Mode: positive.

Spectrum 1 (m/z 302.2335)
+++ above 33% of base peak: 189.1639 [C14H21+],269.1748,243.1382,251.1643,95.0861 [C7H11+],241.1224,109.1016 [C8H13+],207.1746 [C14H23O+],253.1800 [C15H25O3+],111.0808 [C7H11O+],171.1170 [C13H15+],107.0860 [C8H11+],81.0705 [C6H9+] | ++ 8-33%: 197.1327,121.1015,159.1169 [C12H15+],243.1020,183.1170,133.1013 [C10H13+],285.1488,111.0444 [C6H7O2+],300.2686,229.1226,257.1537,199.1120,93.0704 [C7H9+],227.1070,241.1588,157.1014 [C12H13+],145.1013 [C11H13+],185.1327 [C14H17+],187.1119,227.1432,283.1699,119.0859 [C9H11+],225.1275
Result: Ion C16H32NO4+, likely [M+NH4]+ of C16H28O4; structure open. It comes off at 9.1 min.

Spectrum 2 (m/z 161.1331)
+++ above 33% of base peak: 161.1325 [precursor] | ++ 8-33%: 119.0858 [C9H11+],133.1012 [C10H13+],105.0703 [C8H9+],91.0547 [C7H7+] | + below 8%: 159.1169,81.0705 [C6H9+],93.0704 [C7H9+],67.0549 [C5H7+],79.0548 [C6H7+],120.0891,95.0860 [C7H11+],134.1046,105.0339,117.0701 [C9H9+],69.0706 [C5H9+],131.0856 [C10H11+],107.0859 [C8H11+],106.0736
Result: The ion is C12H17+. It comes off at 9.3 min.

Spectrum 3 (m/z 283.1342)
+++ above 33% of base peak: 265.1223 [C18H17O2+],283.1328 [precursor] | ++ 8-33%: 266.1258,281.1537 | + below 8%: 223.1119 [C16H15O+],281.1172,223.1481,225.1275 [C16H17O+],195.1170 [C15H15+]
Result: The ion is C18H19O3+. It comes off at 9.1 min.

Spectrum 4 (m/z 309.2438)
+++ above 33% of base peak: 277.2164 [C18H29O2+],309.2421 [precursor] | ++ 8-33%: 71.0863 [C5H11+],99.0809 [C6H11O+],95.0861 [C7H11+],278.2197,93.0705 [C7H9+],81.0705 [C6H9+],121.1015,107.0860 [C8H11+],151.1119 [C10H15O+],109.1016 [C8H13+],291.1951,119.0858 [C9H11+],133.1013 [C10H13+],69.0706 [C5H9+],237.1276,277.1805,165.1276 [C11H17O+],137.0961 [C9H13O+],163.1118 [C11H15O+],135.1170 [C10H15+],67.0550 [C5H7+],161.1327 [C12H17+],159.1171 [C12H15+],95.0497 [C6H7O+],79.0549 [C6H7+],145.1013 [C11H13+],125.0964 [C8H13O+],147.1171 [C11H15+],109.0653 [C7H9O+],249.1273,83.0861 [C6H11+],277.1431,105.0703 [C8H9+],221.1534 [C14H21O2+]
Result: The ion is C19H33O3+. It comes off at 9.4 min.

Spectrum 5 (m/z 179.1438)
+++ above 33% of base peak: 179.1431 [precursor],161.1325 [C12H17+] | ++ 8-33%: 119.0858 [C9H11+],135.1169 [C10H15+],95.0860 [C7H11+],133.1013 [C10H13+],121.1014,93.0704 [C7H9+],81.0705 [C6H9+] | + below 8%: 105.0703 [C8H9+],107.0859 [C8H11+],123.0806 [C8H11O+],177.1275,97.0653 [C6H9O+],137.0598,91.0547 [C7H7+],162.1358,109.0652 [C7H9O+],137.0961 [C9H13O+],95.0496 [C6H7O+],67.0549 [C5H7+],109.1016 [C8H13+],79.0548 [C6H7+],57.0342 [C3H5O+],177.0910,83.0498 [C5H7O+],161.0959,151.1119 [C10H15O+],111.0807 [C7H11O+],137.1326 [C10H17+],69.0706 [C5H9+]
Result: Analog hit: 10-Hydroxydecanoic acid | O=C(O)CCCCCCCCCO | [M+H-2H2O]+ | delta +26.0157 | +C2H2. Ion formula C12H19O+. Suggests C2H2 more (two carbons and a double bond). The scaffold is a hypothesis. It comes off at 9.3 min.

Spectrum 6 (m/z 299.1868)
+++ above 33% of base peak: 249.1485 [C15H21O3+],281.1747 [C16H25O4+] | ++ 8-33%: 207.1382 [C13H19O2+],250.1519,57.0706 [C4H9+],282.1782 | + below 8%: 165.0911 [C10H13O2+]
Result: Ion C16H27O5+, likely [M+H]+ of C16H26O5; structure open. It comes off at 9.4 min.

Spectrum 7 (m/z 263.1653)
+++ above 33% of base peak: 263.1643 [precursor],149.0598 [C9H9O2+] | ++ 8-33%: 261.1488,203.1068 [C13H15O2+],245.1537 [C16H21O2+],133.1013 [C10H13+],235.1693 [C15H23O2+],95.0860 [C7H11+],119.0858 [C9H11+],261.1847,145.1013 [C11H13+],121.1014,159.1169 [C12H15+],161.0961 [C11H13O+],203.1431 [C14H19O+],107.0859 [C8H11+],205.1225 [C13H17O2+],109.1016 [C8H13+],231.1018,93.0704 [C7H9+],189.0912 [C12H13O2+],81.0705 [C6H9+],231.1379 [C15H19O2+],147.1169 [C11H15+],189.1275 [C13H17O+],187.1118 [C13H15O+],135.0805 [C9H11O+],185.1327 [C14H17+],131.0857 [C10H11+],147.0805 [C10H11O+],175.1117 [C12H15O+],139.0754 [C8H11O2+],135.1169 [C10H15+],157.1013 [C12H13+],149.0962 [C10H13O+],105.0703 [C8H9+]
Result: The ion is C16H23O3+. It comes off at 9.2 min.

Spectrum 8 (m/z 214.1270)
+++ above 33% of base peak: 102.0012 [C3H4NOS+],214.1259 [precursor] | ++ 8-33%: 71.0862 [C5H11+ (piece *CCCCC)],57.0706 [C4H9+ (piece *CCCC)],137.1325 [C10H17+],81.0705 [C6H9+] | + below 8%: 85.1018 [C6H13+ (piece *CCCCCC)],95.0858 [C7H11+]
Result: C11H19NOS, seen as [M+H]+; assigned to Octhilinone, CCCCCCCCn1sccc1=O. It comes off at 9.3 min.
Candidates for C11H19NOS [M+H]+, with the chance of each: Octhilinone, CCCCCCCCn1sccc1=O (0.93); other (0.07)

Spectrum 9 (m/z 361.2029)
+++ above 33% of base peak: 279.1591 [C16H23O4+],361.2001 [precursor],251.1642 [C15H23O3+] | ++ 8-33%: 359.1836,95.0860 [C7H11+],261.1488 [C16H21O3+],329.1745 [C20H25O4+],280.1624,81.0705 [C6H9+],119.0858 [C9H11+],133.1013 [C10H13+],270.2792,137.0962 [C9H13O+],283.1693 [C19H23O2+],301.1788 [C19H25O3+],109.1016 [C8H13+],299.2584,147.1042,301.1426 [C18H21O4+],93.0704 [C7H9+],285.1486 [C18H21O3+],121.1014,329.1385,343.1903 [C21H27O4+],107.0860 [C8H11+],243.1378 [C16H19O2+],159.1170 [C12H15+],241.1225 [C16H17O2+],69.0706 [C5H9+],269.1538 [C18H21O2+],187.1120 [C13H15O+],311.1850 [C17H27O5+],241.1585 [C17H21O+],359.2210,147.1168 [C11H15+],287.1644 [C18H23O3+]
Result: The ion is C21H29O5+. It comes off at 9.3 min.

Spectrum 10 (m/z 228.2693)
+++ above 33% of base peak: 228.2686 [precursor] | ++ 8-33%: 58.0658 | + below 8%: 212.2373 [C14H30N+],62.0608,57.0706 [C4H9+],183.1169,153.1275,109.1015,199.1119,185.0964,169.1012,149.1327,95.0860,171.1171,157.1013,201.1275,71.0862 [C5H11+],60.0814,211.1117,187.1115,226.2532,69.0705 [C5H9+],185.1329,81.0705,83.0862 [C6H11+],133.1017,155.0856,173.1325,93.0703,121.1012,145.1012,119.0857,195.1382,143.0857,159.1168,97.1015 [C7H13+]
Result: The ion is C15H34N+. It comes off at 9.3 min.

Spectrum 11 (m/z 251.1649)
+++ above 33% of base peak: 251.1640 [precursor],95.0860 [C7H11+] | ++ 8-33%: 81.0705 [C6H9+],192.1382,109.1015 [C8H13+],121.1014,133.1013 [C10H13+],107.0859 [C8H11+],135.1169 [C10H15+],249.1848,195.1380 [C12H19O2+],219.1380 [C14H19O2+],249.1484,233.1536 [C15H21O2+],93.0704 [C7H9+],119.0858 [C9H11+],145.1013 [C11H13+],191.1431 [C13H19O+],111.0444 [C6H7O2+],191.1067 [C12H15O2+],67.0549 [C5H7+],173.1326 [C13H17+],177.1275 [C12H17O+],123.1171 [C9H15+],137.0961 [C9H13O+],159.1169 [C12H15+],147.1169 [C11H15+],175.1482 [C13H19+],223.1691 [C14H23O2+],83.0497 [C5H7O+],131.0857 [C10H11+],109.0652 [C7H9O+],161.0961 [C11H13O+],123.0806 [C8H11O+],219.1016,57.0342 [C3H5O+]
Result: The ion is C15H23O3+. Possibly an in-source product of scan 9. It comes off at 9.3 min.

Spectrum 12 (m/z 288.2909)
+++ above 33% of base peak: 288.2896 [precursor] | ++ 8-33%: 106.0867 [C4H12NO2+] | + below 8%: 241.1434,88.0763 [C4H10NO+],239.1643,153.1275 [C10H17O+],223.1330,57.0706 [C4H9+],205.1224,70.0658 [C4H8N+],71.0862 [C5H11+],177.1275,72.0709,187.1118,242.1468,211.1692,113.0600,224.1366,72.0734,270.2791 [C17H36NO+],85.1017 [C6H13+],227.1070,159.1169,93.0704 [C7H9+],221.1539,195.1382,255.1588,229.1228,125.0599,145.1014,97.0654 [C6H9O+]
Result: The ion is C17H38NO2+. It comes off at 9.2 min.
Candidates for C17H34O2 [M+NH4]+, with the chance of each: Methyl hexadecanoate, CCCCCCCCCCCCCCCC(=O)OC (0.24); FA 17:0, CCCCCCCCCCCCCCCCC(=O)O (0.14); other (0.62)

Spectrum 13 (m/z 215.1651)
+++ above 33% of base peak: 201.1486 [C11H21O3+],137.1326 [C10H17+],81.0705 [C6H9+],95.0860 [C7H11+] | ++ 8-33%: 147.1169 [C11H15+],83.0861 [C6H11+],183.1381 [C11H19O2+],107.0859 [C8H11+],97.1017 [C7H13+],202.1520,187.1119,155.1431 [C10H19O+],165.1276 [C11H17O+],105.0703 [C8H9+] | + below 8%: 73.0655 [C4H9O+],57.0706 [C4H9+],171.1170,121.1014,71.0498 [C4H7O+],157.1013,55.0550 [C4H7+],173.0963,125.0963 [C8H13O+],67.0549 [C5H7+],213.1277,159.1169,71.0862 [C5H11+],138.1358,119.0858 [C9H11+],203.1279,145.1013 [C11H13+],69.0706 [C5H9+],91.0548 [C7H7+],148.1202,169.1013,79.0548 [C6H7+]
Result: Ion C12H23O3+, likely [M+H]+ of C12H22O3; structure open. It comes off at 9.1 min.

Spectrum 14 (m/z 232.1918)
+++ above 33% of base peak: 201.1486 [C11H21O3+] | ++ 8-33%: 183.1381 [C11H19O2+],137.1326 [C10H17+],147.1169 [C11H15+],81.0705 [C6H9+],202.1520,95.0860 [C7H11+],215.1644 [C12H23O3+] | + below 8%: 83.0861 [C6H11+],173.1327,173.0963,107.0860 [C8H11+],171.1170,155.1432 [C10H19O+],165.1274 [C11H17O+]
Result: The ion is C12H26NO3+. Likely class: Fatty Acyls. It comes off at 9.2 min.

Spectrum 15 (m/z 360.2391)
+++ above 33% of base peak: 279.1590 [C16H23O4+],251.1642 [C15H23O3+] | ++ 8-33%: 327.1587,329.1749,299.1641,107.0859 [C8H11+],121.1014,81.0705 [C6H9+],95.0860 [C7H11+],241.1223,343.1902,197.1323 [C15H17+],157.1012 [C12H13+],301.1790,283.1692,109.1016 [C8H13+],293.1745 [C17H25O4+],285.1486,159.1169 [C12H15+],133.1014 [C10H13+],283.1333,239.1428,243.1383 [C16H19O2+],137.0960 [C9H13O+],119.0858 [C9H11+],145.1013 [C11H13+],281.1535,280.1626,93.0704 [C7H9+],301.1430,233.1538 [C15H21O2+],267.1383,161.0965 [C11H13O+],173.0962 [C12H13O+],299.1273,311.1844 [C17H27O5+]
Result: Ion C18H34NO6+, likely [M+NH4]+ of C18H30O6; structure open. It comes off at 9.3 min.

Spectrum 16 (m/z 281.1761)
+++ above 33% of base peak: 249.1485 [C15H21O3+] | ++ 8-33%: 207.1380 [C13H19O2+],281.1747 [precursor],250.1519,165.0911 [C10H13O2+],57.0706 [C4H9+] | + below 8%: 208.1413
Result: The ion is C16H25O4+. It comes off at 9.4 min.

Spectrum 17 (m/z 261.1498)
+++ above 33% of base peak: 261.1485 [precursor],149.0599 [C9H9O2+] | ++ 8-33%: 259.1692,259.1332,243.1381 [C16H19O2+],201.1275 [C14H17O+],201.0912 [C13H13O2+],125.0599 [C7H9O2+],187.1120 [C13H15O+],159.1170 [C12H15+],145.1013 [C11H13+],119.0858 [C9H11+],215.1432 [C15H19O+] | + below 8%: 109.1016 [C8H13+],173.0963 [C12H13O+],203.1066 [C13H15O2+],173.1326 [C13H17+],133.1013 [C10H13+],131.0857 [C10H11+],95.0861 [C7H11+],157.1013 [C12H13+],233.1535 [C15H21O2+],171.1169 [C13H15+],199.1119 [C14H15O+],163.0755 [C10H11O2+],185.1325 [C14H17+],187.1483 [C14H19+],159.0806 [C11H11O+],107.0860 [C8H11+],161.0961 [C11H13O+],229.1224 [C15H17O2+],175.1119 [C12H15O+],187.0755 [C12H11O2+],121.1015,81.0705 [C6H9+],105.0703 [C8H9+]
Result: The ion is C16H21O3+. It comes off at 9.2 min.

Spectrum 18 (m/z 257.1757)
+++ above 33% of base peak: 243.1591 [C13H23O4+],161.1325 [C12H17+],225.1485 [C13H21O3+],179.1431 [C12H19O+] | ++ 8-33%: 207.1381 [C13H19O2+],189.1275 [C13H17O+],95.0860 [C7H11+],244.1625,171.1169 [C13H15+],119.0858 [C9H11+],81.0706 [C6H9+],123.0807 [C8H11O+],137.1324 [C10H17+] | + below 8%: 133.1013 [C10H13+],162.1359,226.1522,172.2060,135.1170 [C10H15+],239.1640 [C14H23O3+],83.0861 [C6H11+],105.0703 [C8H9+],147.1170 [C11H15+],121.1013,180.1464,97.0651 [C6H9O+]
Result: The ion is C14H25O4+. It comes off at 9.3 min.

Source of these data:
Listed for the study as a whole: Synechococcus, environmental samples
Instrument: Q Exactive HF-X
Preparation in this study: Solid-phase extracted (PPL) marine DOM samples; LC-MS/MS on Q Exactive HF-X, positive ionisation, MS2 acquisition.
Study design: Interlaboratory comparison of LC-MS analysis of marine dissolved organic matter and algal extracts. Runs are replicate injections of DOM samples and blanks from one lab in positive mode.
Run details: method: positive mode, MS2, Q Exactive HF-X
Project: DOM Interlab-LCMS 2021 - lab 18
